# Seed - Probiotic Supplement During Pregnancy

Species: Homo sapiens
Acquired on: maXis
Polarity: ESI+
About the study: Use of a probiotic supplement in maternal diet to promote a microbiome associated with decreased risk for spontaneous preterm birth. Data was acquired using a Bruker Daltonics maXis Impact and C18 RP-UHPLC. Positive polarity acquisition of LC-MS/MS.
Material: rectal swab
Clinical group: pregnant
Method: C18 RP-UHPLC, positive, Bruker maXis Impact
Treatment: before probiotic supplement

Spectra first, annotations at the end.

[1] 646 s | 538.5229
{"msms": {"252.2709": [11, "C17H34N+"], "264.2707": [100, "C18H34N+"], "265.2742": 20, "282.2812": [15, "C18H36NO+"], "283.2848": 3}}
[2] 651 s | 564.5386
{"msms": {"252.2703": [11, "C17H34N+"], "262.2552": [16, "C18H32N+"], "264.2704": [100, "C18H34N+"], "265.2734": 23, "280.2652": 3, "282.2813": [17, "C18H36NO+"], "283.2864": 4, "292.3018": 4}}
[3] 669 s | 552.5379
{"msms": {"115.9653": 14, "117.9601": 32, "133.9753": 8, "238.2555": [21, "C16H32N+"], "250.2551": [57, "C17H32N+"], "264.2724": [100, "C18H34N+"], "265.2686": 8, "268.2727": 15, "278.2881": [32, "C19H36N+"], "282.2829": [21, "C18H36NO+"], "292.2993": [16, "C20H38N+"], "550.4935": 14, "550.6281": 68}}
[4] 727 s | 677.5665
{"msms": {"64.9771": 6, "184.0737": [25, "C5H15NO4P+"], "200.9540": 13, "216.9228": 16, "218.9203": 8, "226.9532": 9, "280.8919": 5, "365.1416": 8, "675.5540": 6, "677.5706": [100, "precursor"]}}

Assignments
1 (538.5229): Head-group and chain ions give ceramide: Cer 18:1;O2/16:0, C34H67NO3, [M+H]+.
2 (564.5386): [M+H]+ of Cer 18:1;O2/18:1, C36H69NO3 (rule-based lipid annotation). Double-bond positions are not determined.
3 (552.5379): [M+H]+ of Cer 35:1;O2, C35H69NO3 (rule-based lipid annotation).
4 (677.5665): Lipid: SM 32:0;O2 (C37H77N2O6P, [M+H]+).
